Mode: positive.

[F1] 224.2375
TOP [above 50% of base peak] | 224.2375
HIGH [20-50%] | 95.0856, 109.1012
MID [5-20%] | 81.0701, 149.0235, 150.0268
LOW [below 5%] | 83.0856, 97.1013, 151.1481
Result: Ion formula C15H30N+; adduct and structure open. (p = 1.00). Observed at 4.0 min.
Peak assignments: 224.2375 = C15H30N+ precursor | 151.1481 = C11H19+ loss of C4H11N | 109.1012 = C8H13+ | 97.1013 = C7H13+ | 95.0856 = C7H11+ | 83.0856 = C6H11+ | 81.0701 = C6H9+

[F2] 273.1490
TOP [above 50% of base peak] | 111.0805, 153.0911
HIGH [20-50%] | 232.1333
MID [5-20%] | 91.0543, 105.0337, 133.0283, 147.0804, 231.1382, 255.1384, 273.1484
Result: Ion formula C17H21O3+; adduct and structure open. Likely class: Organooxygen compounds. (p = 1.00). Observed at 3.5 min.
Peak assignments: 273.1484 = C17H21O3+ precursor | 255.1384 = C17H19O2+ loss of H2O | 231.1382 = C15H19O2+ loss of C2H2O | 153.0911 = C9H13O2+ | 147.0804 = C10H11O+ | 133.0283 = C8H5O2+ | 111.0805 = C7H11O+ | 105.0337 = C7H5O+ | 91.0543 = C7H7+

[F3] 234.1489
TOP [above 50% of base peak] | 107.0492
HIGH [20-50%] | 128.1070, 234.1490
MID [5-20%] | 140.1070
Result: Ion formula C14H20NO2+; adduct and structure open. (p = 0.99). Observed at 4.0 min.
Peak assignments: 234.1490 = C14H20NO2+ precursor | 140.1070 = C8H14NO+ loss of C6H6O | 128.1070 = C7H14NO+ | 107.0492 = C7H7O+

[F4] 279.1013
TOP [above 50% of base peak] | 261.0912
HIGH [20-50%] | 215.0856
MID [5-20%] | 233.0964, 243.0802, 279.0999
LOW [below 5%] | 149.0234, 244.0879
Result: Ion formula C18H15O3+; adduct and structure open. (p = 1.00). Observed at 3.8 min.
Peak assignments: 279.0999 = C18H15O3+ precursor | 261.0912 = C18H13O2+ loss of H2O | 243.0802 = C18H11O+ loss of 2 H2O | 233.0964 = C17H13O+ loss of CH2O2 | 215.0856 = C17H11+ loss of CH2O2 + H2O | 149.0234 = C8H5O3+

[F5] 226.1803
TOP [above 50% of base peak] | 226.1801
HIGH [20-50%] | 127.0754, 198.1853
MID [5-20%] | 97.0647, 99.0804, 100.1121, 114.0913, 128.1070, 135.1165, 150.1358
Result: Ion formula C13H24NO2+; adduct and structure open. (p = 0.91). Observed at 3.6 min.
Peak assignments: 226.1801 = C13H24NO2+ precursor | 198.1853 = C12H24NO+ loss of CO | 135.1165 = C10H15+ loss of C3H9NO2 | 128.1070 = C7H14NO+ loss of C6H10O | 127.0754 = C7H11O2+ loss of C6H13N | 114.0913 = C6H12NO+ | 100.1121 = C6H14N+ | 99.0804 = C6H11O+ | 97.0647 = C6H9O+

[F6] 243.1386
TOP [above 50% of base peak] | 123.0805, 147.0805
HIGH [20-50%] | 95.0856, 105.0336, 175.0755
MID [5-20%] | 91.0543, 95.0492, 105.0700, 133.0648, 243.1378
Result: Ion formula C16H19O2+; adduct and structure open. (p = 0.91). Observed at 4.0 min.
Peak assignments: 243.1378 = C16H19O2+ precursor | 175.0755 = C11H11O2+ loss of C5H8 | 147.0805 = C10H11O+ loss of C6H8O | 133.0648 = C9H9O+ | 105.0700 = C8H9+ | 105.0336 = C7H5O+ | 95.0856 = C7H11+ | 95.0492 = C6H7O+ | 91.0543 = C7H7+

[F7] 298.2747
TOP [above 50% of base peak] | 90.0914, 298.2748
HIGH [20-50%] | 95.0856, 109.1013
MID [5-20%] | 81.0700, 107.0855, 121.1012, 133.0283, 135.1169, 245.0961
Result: Ion formula C18H36NO2+; adduct and structure open. (p = 0.99). Observed at 3.8 min.
Peak assignments: 298.2748 = C18H36NO2+ precursor | 135.1169 = C10H15+ | 121.1012 = C9H13+ | 109.1013 = C8H13+ | 107.0855 = C8H11+ | 95.0856 = C7H11+ | 90.0914 = C4H12NO+ | 81.0700 = C6H9+

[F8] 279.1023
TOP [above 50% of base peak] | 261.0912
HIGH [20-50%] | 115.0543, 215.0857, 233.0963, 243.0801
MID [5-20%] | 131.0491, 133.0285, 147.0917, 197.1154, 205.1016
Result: Ion formula C18H15O3+; adduct and structure open. (p = 1.00). Observed at 3.6 min.
Peak assignments: 261.0912 = C18H13O2+ loss of H2O | 243.0801 = C18H11O+ loss of 2 H2O | 233.0963 = C17H13O+ loss of CH2O2 | 215.0857 = C17H11+ loss of CH2O2 + H2O | 205.1016 = C16H13+ loss of C2H2O3 | 133.0285 = C8H5O2+ | 131.0491 = C9H7O+ | 115.0543 = C9H7+

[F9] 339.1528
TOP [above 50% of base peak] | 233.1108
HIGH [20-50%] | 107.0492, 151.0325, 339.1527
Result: C20H23N2OS+; most likely C20H22N2OS as [M+H]+. No structure assigned. (p = 0.99). Observed at 4.0 min.
Peak assignments: 339.1527 = C20H23N2OS+ precursor | 233.1108 = C13H17N2S+ | 151.0325 = C7H7N2S+ | 107.0492 = C7H7O+

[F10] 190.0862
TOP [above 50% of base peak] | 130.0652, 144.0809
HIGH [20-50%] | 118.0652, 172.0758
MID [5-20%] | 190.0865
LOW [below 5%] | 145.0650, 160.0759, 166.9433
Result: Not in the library, but it fragments like Indolelactic acid (O=C(O)C(O)Cc1c[nH]c2ccccc12) offset by -15.9949 = -O. Ion C11H12NO2+, neutral C11H11NO2. The link is tentative. Observed at 3.5 min.
Peak assignments: 190.0865 = C11H12NO2+ precursor | 172.0758 = C11H10NO+ loss of H2O | 160.0759 = C10H10NO+ loss of CH2O | 144.0809 = C10H10N+ loss of CH2O2 | 130.0652 = C9H8N+ loss of C2H4O2 | 118.0652 = C8H8N+ loss of C3H4O2

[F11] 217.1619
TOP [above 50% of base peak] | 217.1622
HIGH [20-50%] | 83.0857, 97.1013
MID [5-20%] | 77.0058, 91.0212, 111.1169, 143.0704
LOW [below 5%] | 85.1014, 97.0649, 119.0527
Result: C12H25OS+; most likely C12H24OS as [M+H]+. No structure assigned. (p = 0.94). Observed at 4.1 min.
Peak assignments: 217.1622 = C12H25OS+ precursor | 119.0527 = C5H11OS+ loss of C7H14 | 111.1169 = C8H15+ | 97.1013 = C7H13+ | 97.0649 = C6H9O+ | 91.0212 = C3H7OS+ | 85.1014 = C6H13+ | 83.0857 = C6H11+ | 77.0058 = C2H5OS+

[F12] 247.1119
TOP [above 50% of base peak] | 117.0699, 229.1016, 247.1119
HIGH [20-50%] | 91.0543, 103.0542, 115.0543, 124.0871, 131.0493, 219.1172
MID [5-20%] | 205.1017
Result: Ion formula C18H15O+; adduct and structure open. (p = 1.00). Observed at 4.1 min.
Peak assignments: 247.1119 = C18H15O+ precursor | 229.1016 = C18H13+ loss of H2O | 219.1172 = C17H15+ loss of CO | 205.1017 = C16H13+ loss of C2H2O | 131.0493 = C9H7O+ | 117.0699 = C9H9+ | 115.0543 = C9H7+ | 103.0542 = C8H7+ | 91.0543 = C7H7+

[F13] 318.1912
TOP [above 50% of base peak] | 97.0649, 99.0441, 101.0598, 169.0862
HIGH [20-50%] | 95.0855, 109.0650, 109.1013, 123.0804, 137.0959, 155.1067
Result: C15H28NO6+; most likely C15H24O6 as [M+NH4]+. No structure assigned. (p = 0.92). Observed at 3.5 min.
Peak assignments: 169.0862 = C9H13O3+ | 155.1067 = C9H15O2+ | 137.0959 = C9H13O+ | 109.1013 = C8H13+ | 109.0650 = C7H9O+ | 101.0598 = C5H9O2+ | 99.0441 = C5H7O2+ | 97.0649 = C6H9O+ | 95.0855 = C7H11+

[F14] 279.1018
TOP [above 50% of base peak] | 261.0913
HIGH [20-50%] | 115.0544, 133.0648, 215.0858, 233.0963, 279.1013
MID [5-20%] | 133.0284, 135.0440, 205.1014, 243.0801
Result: Ion formula C18H15O3+; adduct and structure open. (p = 1.00). Observed at 4.0 min.
Peak assignments: 279.1013 = C18H15O3+ precursor | 261.0913 = C18H13O2+ loss of H2O | 243.0801 = C18H11O+ loss of 2 H2O | 233.0963 = C17H13O+ loss of CH2O2 | 215.0858 = C17H11+ loss of CH2O2 + H2O | 205.1014 = C16H13+ loss of C2H2O3 | 135.0440 = C8H7O2+ | 133.0648 = C9H9O+ | 133.0284 = C8H5O2+ | 115.0544 = C9H7+

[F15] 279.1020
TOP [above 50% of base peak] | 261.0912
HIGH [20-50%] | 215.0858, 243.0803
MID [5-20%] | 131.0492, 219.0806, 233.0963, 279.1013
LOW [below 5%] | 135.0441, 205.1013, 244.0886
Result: Ion formula C18H15O3+; adduct and structure open. (p = 1.00). Observed at 4.1 min.
Peak assignments: 279.1013 = C18H15O3+ precursor | 261.0912 = C18H13O2+ loss of H2O | 243.0803 = C18H11O+ loss of 2 H2O | 233.0963 = C17H13O+ loss of CH2O2 | 219.0806 = C16H11O+ loss of C2H4O2 | 215.0858 = C17H11+ loss of CH2O2 + H2O | 205.1013 = C16H13+ loss of C2H2O3 | 135.0441 = C8H7O2+ | 131.0492 = C9H7O+

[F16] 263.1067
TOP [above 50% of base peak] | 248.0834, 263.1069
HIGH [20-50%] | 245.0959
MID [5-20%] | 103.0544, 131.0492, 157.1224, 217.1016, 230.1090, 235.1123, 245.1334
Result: Ion formula C18H15O2+; adduct and structure open. (p = 1.00). Observed at 4.0 min.
Peak assignments: 263.1069 = C18H15O2+ precursor | 248.0834 = C17H12O2+• | 245.0959 = C18H13O+ loss of H2O | 235.1123 = C17H15O+ loss of CO | 217.1016 = C17H13+ loss of CH2O2 | 131.0492 = C9H7O+ | 103.0544 = C8H7+

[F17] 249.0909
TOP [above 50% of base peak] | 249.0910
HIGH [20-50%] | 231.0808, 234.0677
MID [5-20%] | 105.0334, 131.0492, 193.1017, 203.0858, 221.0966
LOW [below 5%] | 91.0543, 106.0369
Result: Ion formula C17H13O2+; adduct and structure open. (p = 1.00). Observed at 3.6 min.
Peak assignments: 249.0910 = C17H13O2+ precursor | 234.0677 = C16H10O2+• | 231.0808 = C17H11O+ loss of H2O | 221.0966 = C16H13O+ loss of CO | 203.0858 = C16H11+ loss of CH2O2 | 193.1017 = C15H13+ loss of C2O2 | 131.0492 = C9H7O+ | 105.0334 = C7H5O+ | 91.0543 = C7H7+

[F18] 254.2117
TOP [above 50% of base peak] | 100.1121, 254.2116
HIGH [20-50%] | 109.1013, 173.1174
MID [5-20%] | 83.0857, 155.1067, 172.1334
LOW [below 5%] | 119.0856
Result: Ion formula C15H28NO2+; adduct and structure open. (p = 0.99). Observed at 4.1 min.
Peak assignments: 254.2116 = C15H28NO2+ precursor | 172.1334 = C9H18NO2+ loss of C6H10 | 155.1067 = C9H15O2+ loss of C6H13N | 119.0856 = C9H11+ | 109.1013 = C8H13+ | 100.1121 = C6H14N+ | 83.0857 = C6H11+

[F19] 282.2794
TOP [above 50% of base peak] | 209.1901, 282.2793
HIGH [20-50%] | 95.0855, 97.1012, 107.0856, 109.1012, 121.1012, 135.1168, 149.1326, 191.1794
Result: Ion formula C18H36NO+; adduct and structure open. (p = 0.98). Observed at 3.9 min.
Peak assignments: 282.2793 = C18H36NO+ precursor | 209.1901 = C14H25O+ loss of C4H11N | 149.1326 = C11H17+ | 135.1168 = C10H15+ | 121.1012 = C9H13+ | 109.1012 = C8H13+ | 107.0856 = C8H11+ | 97.1012 = C7H13+ | 95.0855 = C7H11+

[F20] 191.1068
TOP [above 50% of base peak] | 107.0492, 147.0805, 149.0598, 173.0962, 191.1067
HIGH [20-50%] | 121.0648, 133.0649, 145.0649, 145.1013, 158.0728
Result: Ion formula C12H15O2+; adduct and structure open. (p = 1.00). Observed at 4.1 min.
Peak assignments: 191.1067 = C12H15O2+ precursor | 173.0962 = C12H13O+ loss of H2O | 158.0728 = C11H10O+• | 149.0598 = C9H9O2+ loss of C3H6 | 147.0805 = C10H11O+ loss of C2H4O | 145.1013 = C11H13+ loss of CH2O2 | 145.0649 = C10H9O+ loss of C2H6O | 133.0649 = C9H9O+ loss of C3H6O | 121.0648 = C8H9O+ loss of C4H6O | 107.0492 = C7H7O+ loss of C5H8O

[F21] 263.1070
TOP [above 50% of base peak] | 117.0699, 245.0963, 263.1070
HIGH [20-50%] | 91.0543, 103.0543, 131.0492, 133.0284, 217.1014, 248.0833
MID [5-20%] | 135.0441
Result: Ion formula C18H15O2+; adduct and structure open. (p = 1.00). Observed at 4.1 min.
Peak assignments: 263.1070 = C18H15O2+ precursor | 248.0833 = C17H12O2+• | 245.0963 = C18H13O+ loss of H2O | 217.1014 = C17H13+ loss of CH2O2 | 135.0441 = C8H7O2+ | 133.0284 = C8H5O2+ | 131.0492 = C9H7O+ | 117.0699 = C9H9+ | 103.0543 = C8H7+ | 91.0543 = C7H7+

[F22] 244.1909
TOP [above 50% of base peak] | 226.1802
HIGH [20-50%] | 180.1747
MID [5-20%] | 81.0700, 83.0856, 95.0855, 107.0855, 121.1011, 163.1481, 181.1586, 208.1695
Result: C13H26NO3+; most likely C13H25NO3 as [M+H]+. No structure assigned. Likely class: Fatty Acyls. (p = 0.99). Observed at 3.7 min.
Chance of each structure for C13H25NO3 [M+H]+: 13-amino-13-oxotridecanoic acid, NC(=O)CCCCCCCCCCCC(=O)O (in silico), p=21% | other, p=79%
Peak assignments: 226.1802 = C13H24NO2+ loss of H2O | 208.1695 = C13H22NO+ loss of 2 H2O | 181.1586 = C12H21O+ loss of CH5NO2 | 180.1747 = C12H22N+ loss of CH2O2 + H2O | 163.1481 = C12H19+ loss of CH7NO3 | 121.1011 = C9H13+ | 107.0855 = C8H11+ | 95.0855 = C7H11+ | 83.0856 = C6H11+ | 81.0700 = C6H9+

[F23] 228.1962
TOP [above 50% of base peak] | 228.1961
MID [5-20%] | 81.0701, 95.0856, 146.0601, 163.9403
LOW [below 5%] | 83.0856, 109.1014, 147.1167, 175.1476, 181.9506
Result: Ion formula C13H26NO2+; adduct and structure open. (p = 0.97). Observed at 3.9 min.
Peak assignments: 228.1961 = C13H26NO2+ precursor | 175.1476 = C13H19+ loss of 2 H2O + NH3 | 147.1167 = C11H15+ loss of C2H11NO2 | 109.1014 = C8H13+ | 95.0856 = C7H11+ | 83.0856 = C6H11+ | 81.0701 = C6H9+

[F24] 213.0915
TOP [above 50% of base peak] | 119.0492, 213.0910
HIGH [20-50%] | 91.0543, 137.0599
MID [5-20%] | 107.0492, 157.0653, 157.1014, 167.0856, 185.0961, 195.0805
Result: Ion formula C14H13O2+; adduct and structure open. (p = 1.00). Observed at 4.1 min.
Peak assignments: 213.0910 = C14H13O2+ precursor | 195.0805 = C14H11O+ loss of H2O | 185.0961 = C13H13O+ loss of CO | 167.0856 = C13H11+ loss of CH2O2 | 157.1014 = C12H13+ loss of C2O2 | 157.0653 = C11H9O+ loss of C3H4O | 137.0599 = C8H9O2+ loss of C6H4 | 119.0492 = C8H7O+ loss of C6H6O | 107.0492 = C7H7O+ | 91.0543 = C7H7+

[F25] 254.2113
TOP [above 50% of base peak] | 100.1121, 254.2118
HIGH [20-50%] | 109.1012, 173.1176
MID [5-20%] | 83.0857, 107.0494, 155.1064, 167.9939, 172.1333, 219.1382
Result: Ion formula C15H28NO2+; adduct and structure open. (p = 0.99). Observed at 4.0 min.
Peak assignments: 254.2118 = C15H28NO2+ precursor | 172.1333 = C9H18NO2+ loss of C6H10 | 155.1064 = C9H15O2+ loss of C6H13N | 109.1012 = C8H13+ | 107.0494 = C7H7O+ | 100.1121 = C6H14N+ | 83.0857 = C6H11+

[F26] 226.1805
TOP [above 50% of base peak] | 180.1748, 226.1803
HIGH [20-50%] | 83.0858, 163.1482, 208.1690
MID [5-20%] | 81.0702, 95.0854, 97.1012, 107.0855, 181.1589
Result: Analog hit: Brassylic acid | O=C(O)CCCCCCCCCCCC(=O)O | [M+H-H2O]+ | delta -0.9840 | +HN -O. That gives C13H24NO2+. The formula is firmer than the structure. Observed at 3.8 min.
Peak assignments: 226.1803 = C13H24NO2+ precursor | 208.1690 = C13H22NO+ loss of H2O | 181.1589 = C12H21O+ loss of CH3NO | 180.1748 = C12H22N+ loss of CH2O2 | 163.1482 = C12H19+ loss of CH5NO2 | 107.0855 = C8H11+ | 97.1012 = C7H13+ | 95.0854 = C7H11+ | 83.0858 = C6H11+ | 81.0702 = C6H9+

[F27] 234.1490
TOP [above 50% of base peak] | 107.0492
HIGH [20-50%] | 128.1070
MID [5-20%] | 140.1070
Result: Ion formula C14H20NO2+; adduct and structure open. (p = 0.99). Observed at 3.6 min.
Peak assignments: 140.1070 = C8H14NO+ loss of C6H6O | 128.1070 = C7H14NO+ | 107.0492 = C7H7O+

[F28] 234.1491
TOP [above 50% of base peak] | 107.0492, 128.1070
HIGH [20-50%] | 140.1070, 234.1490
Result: Ion formula C14H20NO2+; adduct and structure open. (p = 0.99). Observed at 4.1 min.
Peak assignments: 234.1490 = C14H20NO2+ precursor | 140.1070 = C8H14NO+ loss of C6H6O | 128.1070 = C7H14NO+ | 107.0492 = C7H7O+

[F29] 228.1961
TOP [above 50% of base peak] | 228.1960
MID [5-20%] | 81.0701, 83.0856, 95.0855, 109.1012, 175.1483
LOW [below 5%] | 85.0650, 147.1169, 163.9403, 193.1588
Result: Ion formula C13H26NO2+; adduct and structure open. (p = 1.00). Observed at 4.0 min.
Peak assignments: 228.1960 = C13H26NO2+ precursor | 193.1588 = C13H21O+ loss of H2O + NH3 | 175.1483 = C13H19+ loss of 2 H2O + NH3 | 147.1169 = C11H15+ loss of C2H11NO2 | 109.1012 = C8H13+ | 95.0855 = C7H11+ | 85.0650 = C5H9O+ | 83.0856 = C6H11+ | 81.0701 = C6H9+

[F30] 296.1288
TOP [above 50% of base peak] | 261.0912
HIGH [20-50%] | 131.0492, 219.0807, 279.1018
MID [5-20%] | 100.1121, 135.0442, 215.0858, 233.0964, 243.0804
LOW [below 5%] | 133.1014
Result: C18H18NO3+; most likely C18H14O3 as [M+NH4]+. No structure assigned. (p = 0.95). Observed at 4.1 min.
Peak assignments: 279.1018 = C18H15O3+ loss of NH3 | 261.0912 = C18H13O2+ loss of H2O + NH3 | 243.0804 = C18H11O+ loss of 2 H2O + NH3 | 233.0964 = C17H13O+ loss of CH5NO2 | 219.0807 = C16H11O+ loss of C2H7NO2 | 215.0858 = C17H11+ loss of CH7NO3 | 135.0442 = C8H7O2+ | 133.1014 = C10H13+ | 131.0492 = C9H7O+

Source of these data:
Sample origin: Marinobacter
Acquired on: Q Exactive
Preparation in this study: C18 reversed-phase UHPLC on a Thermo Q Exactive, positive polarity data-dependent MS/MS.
Treatment: iron 3 mM
Title: Bacterial inhibitory zone exp 20190118
